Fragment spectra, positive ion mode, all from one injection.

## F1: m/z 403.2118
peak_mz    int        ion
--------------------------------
93.0701    184        C7H9+
95.0858    199        C7H11+
105.0699   213        C8H9+
107.0855   225        C8H11+
109.1012   207        C8H13+
119.0859   242        C9H11+
135.0808   231        C9H11O+
145.1013   186        C11H13+
215.1066   183        C14H15O2+
325.1803   222        C21H25O3+ (loss of C2H6O3)
353.1761   180        C22H25O4+ (loss of CH6O2)
371.1869   195        C22H27O5+ (loss of CH4O)
385.2004   384        C23H29O5+ (loss of H2O)
403.2108   999        C23H31O6+ (precursor)
Result: Composition C23H31O6+; not identified further. (p = 1.00). Retention 8.9 min.

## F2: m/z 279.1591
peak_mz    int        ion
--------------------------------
81.0700    158        C6H9+
95.0857    159        C7H11+
109.1011   186        C8H13+
145.1012   203        C11H13+
159.1170   375        C12H15+
173.1324   185        C13H17+
187.1118   216        C13H15O+ (loss of C3H8O3)
201.1275   271        C14H17O+ (loss of C2H6O3)
205.1226   163        C13H17O2+ (loss of C3H6O2)
219.1382   999        C14H19O2+ (loss of C2H4O2)
219.1726   257
247.1328   285        C15H19O3+ (loss of CH4O)
261.1486   275        C16H21O3+ (loss of H2O)
279.1587   765        C16H23O4+ (precursor)
Result: C16H23O4+; most likely C16H22O4 as [M+H]+. No structure assigned. (p = 0.88). Retention 8.9 min.

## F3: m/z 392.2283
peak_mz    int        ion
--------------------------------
173.0962   142        C12H13O+
201.0909   480        C13H13O2+
219.1015   190
233.1173   518
251.1263   225
261.1116   157        C15H17O4+
267.1589   191        C15H23O4+
279.1221   529        C15H19O5+
311.1483   999        C16H23O6+ (loss of C2H11NO2)
325.1666   260
332.2225   287
357.1732   141
357.2010   134
375.1786   184
Result: C18H34NO8+; most likely C18H30O8 as [M+NH4]+. No structure assigned. (p = 0.97). Retention 8.9 min.
Candidates for C18H30O8 [M+NH4]+, with the chance of each: tetramethyl decane-1,1,10,10-tetracarboxylate, COC(=O)C(CCCCCCCCC(C(=O)OC)C(=O)OC)C(=O)OC: 0.10; tetramethyl decane-1,5,6,10-tetracarboxylate, COC(=O)CCCCC(C(=O)OC)C(CCCCC(=O)OC)C(=O)OC: 0.05; none of these: 0.85

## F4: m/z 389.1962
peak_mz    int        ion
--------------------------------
81.0702    136        C6H9+
95.0858    145        C7H11+
107.0857   146        C8H11+
109.0648   149        C7H9O+
133.1014   139        C10H13+
135.0808   155        C9H11O+
145.1015   138        C11H13+
157.1015   144        C12H13+
159.1172   162        C12H15+
297.1845   156        C20H25O2+ (loss of C2H4O4)
357.1703   139        C21H25O5+ (loss of CH4O)
371.1844   161        C22H27O5+ (loss of H2O)
371.2234   138
389.1950   999        C22H29O6+ (precursor)
Result: Composition C22H29O6+; not identified further. (p = 1.00). Retention 8.9 min.

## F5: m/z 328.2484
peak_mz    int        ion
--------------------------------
95.0856    44
99.0805    47
123.0805   40         C8H11O+
140.1070   274        C8H14NO+
141.0910   47
158.1177   999        C8H16NO2+
176.1282   439        C8H18NO3+
310.2373   125        C18H32NO3+ (loss of H2O)
328.2482   375        C18H34NO4+ (precursor)
Result: C18H33NO4, [M+H]+, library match (level 2). SMILES C1CCCCCC(C)OC(=O)CC(O)C(CC(C)C)NC(=O)C1. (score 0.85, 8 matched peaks). Retention 8.9 min.

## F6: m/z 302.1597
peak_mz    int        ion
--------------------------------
127.0757   251        C7H11O2+
129.0546   799        C6H9O3+
133.1010   171        C10H13+
161.0961   177        C11H13O+
179.1066   218        C11H15O2+
181.1228   171        C11H17O2+
193.1228   363        C12H17O2+
203.1065   192        C13H15O2+ (loss of CH9NO4)
221.1177   254        C13H17O3+ (loss of CH7NO3)
225.1485   285        C13H21O3+ (loss of CH3NO3)
235.1335   182
241.2360   412
253.1436   304
285.1339   999        C14H21O6+ (loss of NH3)
Result: C14H24NO6+; most likely C14H20O6 as [M+NH4]+. No structure assigned. (p = 0.95). Retention 8.9 min.

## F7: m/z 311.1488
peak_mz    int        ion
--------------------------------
159.0805   177        C11H11O+
163.0753   201        C10H11O2+
173.0963   163        C12H13O+
177.0912   295        C11H13O2+
187.0754   129
191.1066   154        C12H15O2+
201.0910   161        C13H13O2+
205.0861   999        C12H13O3+
209.1169   159        C12H17O3+
219.1018   298        C13H15O3+ (loss of C3H8O3)
247.0964   272        C14H15O4+ (loss of C2H8O2)
251.1269   301        C14H19O4+ (loss of C2H4O2)
279.1226   220        C15H19O5+ (loss of CH4O)
311.1482   160        C16H23O6+ (precursor)
Result: C16H23O6+; most likely C16H22O6 as [M+H]+. No structure assigned. (p = 0.97). Retention 9.0 min.
Candidates for C16H22O6 [M+H]+, with the chance of each: COC(=O)CCc1oc(CCCC(C)=O)c(C)c1C(=O)OC: 0.08; trimethyl 6,7-dimethylidenecyclooctane-1,1,4-tricarboxylate, C=C1CC(C(=O)OC)CCC(C(=O)OC)(C(=O)OC)CC1=C: 0.03; none of these: 0.89

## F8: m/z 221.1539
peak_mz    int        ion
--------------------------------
105.0699   181        C8H9+
119.0856   284        C9H11+
121.1012   287        C9H13+
133.1013   215        C10H13+ (loss of C4H8O2)
135.1168   273        C10H15+ (loss of C4H6O2)
147.0805   204        C10H11O+ (loss of C4H10O)
147.1169   206        C11H15+ (loss of C3H6O2)
161.0960   204        C11H13O+ (loss of C3H8O)
161.1327   470        C12H17+ (loss of C2H4O2)
163.1121   130        C11H15O+ (loss of C3H6O)
171.1171   223        C13H15+ (loss of CH6O2)
179.1067   275        C11H15O2+ (loss of C3H6)
189.1275   552        C13H17O+ (loss of CH4O)
221.1537   999        C14H21O2+ (precursor)
Result: Composition C14H21O2+; not identified further. (p = 1.00). Retention 9.0 min.

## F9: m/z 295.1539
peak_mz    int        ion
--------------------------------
157.1013   101        C12H13+
175.1120   121        C12H15O+
189.1275   224        C13H17O+
193.1225   153        C12H17O2+
197.0810   123        C10H13O4+ (loss of C6H10O)
203.1069   115        C13H15O2+ (loss of C3H8O3)
214.1592   122
217.1226   288        C14H17O2+ (loss of C2H6O3)
235.1329   570        C14H19O3+ (loss of C2H4O2)
245.1174   90         C15H17O3+ (loss of CH6O2)
249.1486   999        C15H21O3+ (loss of CH2O2)
263.1277   566        C15H19O4+ (loss of CH4O)
277.1435   180        C16H21O4+ (loss of H2O)
295.1536   355        C16H23O5+ (precursor)
Result: C16H23O5+; most likely C16H22O5 as [M+H]+. No structure assigned. (p = 0.87). Retention 9.0 min.

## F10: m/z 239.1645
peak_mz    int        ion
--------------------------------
85.0649    290        C5H9O+
105.0700   106        C8H9+
109.0648   209        C7H9O+
119.0856   209        C9H11+
137.0962   454        C9H13O+
147.0805   116
151.0754   159        C9H11O2+ (loss of C5H12O)
161.0960   87         C11H13O+ (loss of C3H10O2)
165.0912   105        C10H13O2+ (loss of C4H10O)
179.1068   381        C11H15O2+ (loss of C3H8O)
193.1223   407        C12H17O2+ (loss of C2H6O)
207.1012   105
221.1538   341        C14H21O2+ (loss of H2O)
239.1641   999        C14H23O3+ (precursor)
Result: Composition C14H23O3+; not identified further. (p = 1.00). Retention 9.1 min.

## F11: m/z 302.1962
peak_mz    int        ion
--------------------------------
84.0445    342        C4H6NO+
98.0601    299        C5H8NO+
116.0706   617        C5H10NO2+
127.1118   68         C8H15O+
144.0656   999        C6H10NO3+
158.0813   295        C7H12NO3+
159.0653   68         C7H11O4+
176.0918   551        C7H14NO4+
242.1753   61         C13H24NO3+ (loss of C2H4O2)
270.1699   43         C14H24NO4+ (loss of CH4O)
Result: [M+H]+ of C15H27NO5: Glu-C10:0, CCCCCCCCCC(=O)NC(CCC(=O)O)C(=O)O, or an isomer much like it. (p = 0.90). Retention 9.1 min.

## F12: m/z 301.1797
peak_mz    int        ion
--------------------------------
93.0700    217        C7H9+
107.0856   425        C8H11+
121.1013   262        C9H13+
131.0856   183        C10H11+
135.0804   220        C9H11O+
149.0963   358        C10H13O+
149.1327   257        C11H17+
167.1068   436        C10H15O2+
173.1325   417        C13H17+
177.0913   373        C11H13O2+
181.1224   170        C11H17O2+
209.1175   191        C12H17O3+ (loss of C7H8)
283.1693   359        C19H23O2+ (loss of H2O)
301.1797   999        C19H25O3+ (precursor)
Result: Composition C19H25O3+; not identified further. (p = 1.00). Retention 9.1 min.

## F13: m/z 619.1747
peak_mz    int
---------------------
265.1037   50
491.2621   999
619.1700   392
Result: No confident match or formula. Retention 9.1 min.

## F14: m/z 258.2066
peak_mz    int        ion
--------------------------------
81.0701    80         C6H9+
83.0857    61         C6H11+
95.0856    69         C7H11+
97.1012    46         C7H13+
107.0856   70         C8H11+
121.1013   58         C9H13+
163.1482   203        C12H19+ (loss of C2H9NO3)
173.1326   76         C13H17+ (loss of CH11NO3)
180.1748   216        C12H22N+ (loss of C2H6O3)
181.1588   103        C12H21O+ (loss of C2H7NO2)
208.1697   68         C13H22NO+ (loss of CH6O2)
226.1804   999        C13H24NO2+ (loss of CH4O)
Result: C14H28NO3+; most likely C14H27NO3 as [M+H]+. No structure assigned. Likely class: Fatty Acyls. (p = 0.99). Retention 9.1 min.
Candidates for C14H27NO3 [M+H]+, with the chance of each: COC(=O)CCCCCCCCCCCC(N)=O (in silico): 0.09; 14-amino-14-oxotetradecanoic acid, NC(=O)CCCCCCCCCCCCC(=O)O (in silico): 0.03; none of these: 0.88

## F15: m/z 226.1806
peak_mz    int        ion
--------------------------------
81.0701    231        C6H9+
83.0857    191        C6H11+
91.0543    118        C7H7+
95.0856    180        C7H11+
97.1014    109        C7H13+
107.0855   178        C8H11+
121.1013   169        C9H13+
162.0079   105
163.1484   326        C12H19+ (loss of CH5NO2)
173.1327   99         C13H17+ (loss of 2 H2O + NH3)
180.1748   696        C12H22N+ (loss of CH2O2)
181.1586   106        C12H21O+ (loss of CH3NO)
198.1854   114
226.1805   999        C13H24NO2+ (precursor)
Result: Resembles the [M+H-H2O]+ spectrum of Brassylic acid (O=C(O)CCCCCCCCCCCC(=O)O, m/z 227.1642); the precursor differs by +HN -O. 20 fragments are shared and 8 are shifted. That gives C13H24NO2+. The scaffold is a hypothesis. Possibly an in-source product of F14. Retention 9.1 min.

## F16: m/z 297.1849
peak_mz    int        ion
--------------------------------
119.0856   276        C9H11+
121.1013   95         C9H13+
133.1013   129        C10H13+
145.1013   180        C11H13+
159.1170   210        C12H15+
191.1067   115        C12H15O2+
201.1637   103        C15H21+ (loss of C5H4O2)
205.1225   127        C13H17O2+ (loss of C7H8)
209.1328   134        C16H17+ (loss of C4H8O2)
237.1654   97
247.1694   423        C16H23O2+ (loss of C4H2)
251.1800   190        C19H23+ (loss of CH2O2)
265.1432   161
297.1848   999        C20H25O2+ (precursor)
Result: Composition C20H25O2+; not identified further. (p = 1.00). Retention 9.1 min.

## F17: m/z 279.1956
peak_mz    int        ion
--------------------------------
131.0856   51         C10H11+
145.1013   229        C11H13+
159.1170   226        C12H15+
191.1068   148        C12H15O2+ (loss of C5H12O)
201.1638   244        C15H21+ (loss of C2H6O3)
205.1227   89         C13H17O2+ (loss of C4H10O)
205.1588   144        C14H21O+ (loss of C3H6O2)
219.1745   64         C15H23O+ (loss of C2H4O2)
247.1693   999        C16H23O2+ (loss of CH4O)
279.1951   122        C17H27O3+ (precursor)
Result: Level 3: related to the [M+H]+ ion of Methyl jasmonate, CCC=CCC1C(=O)CCC1CC(=O)OC, with +C4H6 (+54.0470 Da). (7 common, 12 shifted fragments) Likely C17H26O3, observed as [M+H]+. The formula is firmer than the structure. Retention 9.2 min.

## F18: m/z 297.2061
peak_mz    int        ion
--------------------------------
145.1013   170        C11H13+
159.1170   159        C12H15+
191.1068   119
201.1639   196        C15H21+ (loss of C2H8O4)
205.1229   80
205.1589   163        C14H21O+ (loss of C3H8O3)
219.1746   140        C15H23O+ (loss of C2H6O3)
247.1694   999        C16H23O2+ (loss of CH6O2)
279.1955   199        C17H27O3+ (loss of H2O)
Result: Composition C17H29O4+; not identified further. (p = 1.00). Retention 9.2 min.

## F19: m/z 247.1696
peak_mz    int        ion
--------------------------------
119.0857   145        C9H11+
131.0854   136        C10H11+
145.1013   645        C11H13+
159.1171   546        C12H15+ (loss of C4H8O2)
163.1120   90         C11H15O+ (loss of C5H8O)
173.0963   109        C12H13O+ (loss of C4H10O)
173.1326   187        C13H17+ (loss of C3H6O2)
187.1120   203        C13H15O+ (loss of C3H8O)
187.1479   94         C14H19+ (loss of C2H4O2)
191.1068   303        C12H15O2+ (loss of C4H8)
201.1640   472        C15H21+ (loss of CH2O2)
205.1229   164        C13H17O2+ (loss of C3H6)
219.1746   183        C15H23O+ (loss of CO)
247.1696   999        C16H23O2+ (precursor)
Result: Composition C16H23O2+; not identified further. (p = 1.00). Retention 9.2 min.

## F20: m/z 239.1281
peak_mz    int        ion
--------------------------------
105.0700   46         C8H9+
109.0650   48         C7H9O+
119.0856   61         C9H11+
133.1011   41         C10H13+
137.0962   72         C9H13O+
147.0806   50         C10H11O+ (loss of C3H8O3)
161.0964   55         C11H13O+ (loss of C2H6O3)
165.0912   999        C10H13O2+ (loss of C3H6O2)
179.1068   163        C11H15O2+ (loss of C2H4O2)
207.1019   145        C12H15O3+ (loss of CH4O)
207.1379   49
239.1281   169        C13H19O4+ (precursor)
Result: C13H19O4+; most likely C13H18O4 as [M+H]+. No structure assigned. (p = 0.85). Retention 9.2 min.

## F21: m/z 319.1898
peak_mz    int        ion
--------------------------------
107.0856   150        C8H11+
121.1011   167        C9H13+
133.1013   158        C10H13+
135.0802   163        C9H11O+
157.1012   168        C12H13+
159.1172   156        C12H15+
185.1320   168        C14H17+
199.1118   166        C14H15O+
259.1323   179        C16H19O3+ (loss of C3H8O)
259.1692   171        C17H23O2+ (loss of C2H4O2)
273.1848   198        C18H25O2+ (loss of CH2O2)
287.1647   161        C18H23O3+ (loss of CH4O)
301.1794   326        C19H25O3+ (loss of H2O)
319.1892   999        C19H27O4+ (precursor)
Result: Composition C19H27O4+; not identified further. (p = 1.00). Retention 9.2 min.

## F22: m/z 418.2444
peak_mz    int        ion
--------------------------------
185.0964   467        C13H13O+
199.1118   604        C14H15O+
217.1225   533        C14H17O2+
227.1071   798        C15H15O2+
245.1172   679
259.1325   847
277.1430   983
287.1277   365        C17H19O4+
293.1743   550        C17H25O4+
305.1372   383        C17H21O5+
309.1704   530        C17H25O5+
325.2005   401        C18H29O5+ (loss of C2H7NO3)
337.1646   999        C18H25O6+ (loss of C2H11NO2)
387.2020   423        C19H31O8+ (loss of CH5N)
Result: C20H36NO8+; most likely C20H32O8 as [M+NH4]+. No structure assigned. (p = 0.97). Retention 9.2 min.

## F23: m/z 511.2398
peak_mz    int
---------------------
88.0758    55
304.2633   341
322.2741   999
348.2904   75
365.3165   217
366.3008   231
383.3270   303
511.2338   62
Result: No annotation. Retention 9.2 min.

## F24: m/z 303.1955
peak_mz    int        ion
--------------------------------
85.0649    192        C5H9O+
119.0856   109        C9H11+
149.0963   198        C10H13O+
151.1119   118        C10H15O+
185.1329   116        C14H17+
187.1121   128        C13H15O+
201.1277   137        C14H17O+
213.1276   402        C15H17O+ (loss of C4H10O2)
243.1379   164        C16H19O2+ (loss of C3H8O)
245.1537   999        C16H21O2+ (loss of C3H6O)
271.1695   104        C18H23O2+ (loss of CH4O)
285.1489   128
285.1848   218        C19H25O2+ (loss of H2O)
303.1955   811        C19H27O3+ (precursor)
Result: Composition C19H27O3+; not identified further. (p = 0.98). Retention 9.2 min.

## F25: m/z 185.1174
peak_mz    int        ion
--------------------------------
79.0545    219        C6H7+
81.0701    145        C6H9+
83.0857    386        C6H11+
93.0699    101        C7H9+ (loss of C3H8O3)
97.1012    999        C7H13+ (loss of C3H4O3)
107.0855   357        C8H11+ (loss of C2H6O3)
125.0961   530        C8H13O+ (loss of C2H4O2)
135.0805   94         C9H11O+ (loss of CH6O2)
Result: Composition C10H17O3+; not identified further. (p = 1.00). Retention 9.2 min.

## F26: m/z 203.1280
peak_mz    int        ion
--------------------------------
79.0544    66         C6H7+
83.0858    211        C6H11+
93.0700    68         C7H9+
97.1013    779        C7H13+
107.0856   271        C8H11+ (loss of C2H8O4)
125.0962   999        C8H13O+ (loss of C2H6O3)
135.0806   233        C9H11O+ (loss of CH8O3)
153.0913   139        C9H13O2+ (loss of CH6O2)
157.1015   101
157.1224   77         C9H17O2+ (loss of CH2O2)
161.0958   80
175.1118   73
185.0962   69
203.1279   334        C10H19O4+ (precursor)
Result: Composition C10H19O4+; not identified further. May be an in-source fragment. (p = 1.00). Retention 9.3 min.

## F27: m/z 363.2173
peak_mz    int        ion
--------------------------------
81.0701    510        C6H9+
95.0854    705        C7H11+
107.0857   626        C8H11+
119.0857   544        C9H11+
121.1012   519        C9H13+
157.1012   589        C12H13+
183.1167   507        C14H15+
271.1697   632        C18H23O2+ (loss of C3H8O3)
285.1849   813        C19H25O2+ (loss of C2H6O3)
313.1798   763        C20H25O3+ (loss of CH6O2)
331.1904   715        C20H27O4+ (loss of CH4O)
345.1693   571
345.2068   714        C21H29O4+ (loss of H2O)
363.2172   999        C21H31O5+ (precursor)
Result: Composition C21H31O5+; not identified further. (p = 0.99). Retention 9.3 min.

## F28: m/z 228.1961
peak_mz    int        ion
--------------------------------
81.0699    383        C6H9+
83.0855    272        C6H11+
93.0698    125        C7H9+
95.0854    999        C7H11+
97.1010    262        C7H13+
109.1010   647        C8H13+
111.0802   98         C7H11O+
119.0854   185        C9H11+
133.1010   210        C10H13+ (loss of C3H13NO2)
147.1166   112        C11H15+ (loss of C2H11NO2)
151.1479   94         C11H19+ (loss of C2H7NO2)
175.1479   555        C13H19+ (loss of 2 H2O + NH3)
193.1584   216        C13H21O+ (loss of H2O + NH3)
228.1956   83         C13H26NO2+ (precursor)
Result: Composition C13H26NO2+; not identified further. (p = 1.00). Retention 9.3 min.

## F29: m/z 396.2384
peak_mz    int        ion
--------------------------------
135.1169   122        C10H15+
147.1169   122        C11H15+
153.0910   157        C9H13O2+
209.1536   238        C13H21O2+
255.1744   98         C18H23O+
273.1849   215        C18H25O2+
283.1690   107        C19H23O2+
291.1948   218        C18H27O3+
301.1794   287        C19H25O3+ (loss of C2H9NO3)
319.1899   178        C19H27O4+ (loss of C2H7NO2)
347.1855   999        C20H27O5+ (loss of CH7NO)
361.2012   123        C21H29O5+ (loss of H2O + NH3)
365.1961   128        C20H29O6+ (loss of CH5N)
379.2122   506        C21H31O6+ (loss of NH3)
Result: C21H34NO6+; most likely C21H30O6 as [M+NH4]+. No structure assigned. (p = 0.97). Retention 9.3 min.

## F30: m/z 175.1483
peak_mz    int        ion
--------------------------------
79.0545    53         C6H7+ (loss of C7H12)
81.0701    122        C6H9+ (loss of C7H10)
88.0217    26
91.0543    127        C7H7+ (loss of C6H12)
93.0700    136        C7H9+ (loss of C6H10)
95.0856    100        C7H11+ (loss of C6H8)
105.0700   174        C8H9+ (loss of C5H10)
107.0856   89         C8H11+ (loss of C5H8)
109.1012   20         C8H13+ (loss of C5H6)
119.0856   304        C9H11+ (loss of C4H8)
130.0322   25
133.1012   341        C10H13+ (loss of C3H6)
147.1169   184        C11H15+ (loss of C2H4)
175.1482   999        C13H19+ (precursor)
Result: Composition C13H19+; not identified further. May be an in-source fragment. (p = 1.00). Retention 9.3 min.

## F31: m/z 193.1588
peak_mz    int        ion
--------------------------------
81.0701    254        C6H9+
91.0543    123        C7H7+
93.0700    189        C7H9+
95.0856    397        C7H11+ (loss of C6H10O)
105.0700   145        C8H9+ (loss of C5H12O)
107.0856   153        C8H11+ (loss of C5H10O)
109.1013   233        C8H13+ (loss of C5H8O)
119.0856   309        C9H11+ (loss of C4H10O)
133.1013   350        C10H13+ (loss of C3H8O)
135.1168   115        C10H15+ (loss of C3H6O)
147.1169   179        C11H15+ (loss of C2H6O)
149.1326   188        C11H17+ (loss of C2H4O)
175.1483   878        C13H19+ (loss of H2O)
193.1588   999        C13H21O+ (precursor)
Result: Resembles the [M+H-H2O]+ spectrum of FA 14:1 (m/z 209.1900); the precursor differs by -CH4. (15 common, 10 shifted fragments) That gives C13H21O+. Treat the relationship as a lead only. Possibly an in-source product of F28. Retention 9.3 min.

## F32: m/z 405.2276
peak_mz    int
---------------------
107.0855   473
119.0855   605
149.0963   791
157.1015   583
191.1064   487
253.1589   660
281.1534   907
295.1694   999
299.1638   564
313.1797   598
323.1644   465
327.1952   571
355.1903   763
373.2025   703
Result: Unknown. Retention 9.4 min.

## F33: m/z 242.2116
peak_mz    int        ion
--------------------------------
81.0702    150        C6H9+
83.0857    90         C6H11+
93.0700    53         C7H9+
95.0855    207        C7H11+
105.0700   41         C8H9+
107.0863   39         C8H11+
109.1010   169        C8H13+
133.1014   86         C10H13+
159.9693   94
175.1486   96         C13H19+ (loss of CH9NO2)
177.9796   36
210.1854   195        C13H24NO+ (loss of CH4O)
225.1856   106        C14H25O2+ (loss of NH3)
242.2116   999        C14H28NO2+ (precursor)
Result: C14H28NO2+; most likely C14H27NO2 as [M+H]+. No structure assigned. (p = 0.81). Retention 9.4 min.
Candidates for C14H27NO2 [M+H]+, with the chance of each: methyl (Z)-13-aminotridec-8-enoate, COC(=O)CCCCCCC=CCCCCN: 0.44; methyl 2-[1-(aminomethyl)-4-tert-butylcyclohexyl]acetate, COC(=O)CC1(CN)CCC(C(C)(C)C)CC1: 0.05; none of these: 0.51

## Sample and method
Source given for the study: environmental samples
Acquired on: Q Exactive
Material: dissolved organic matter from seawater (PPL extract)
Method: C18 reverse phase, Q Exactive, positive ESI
Extract: solid phase extraction (PPL), methanol
Project: Lab ETNP 2017 and 2018
Tags: DOM, marine metabolomes
Repository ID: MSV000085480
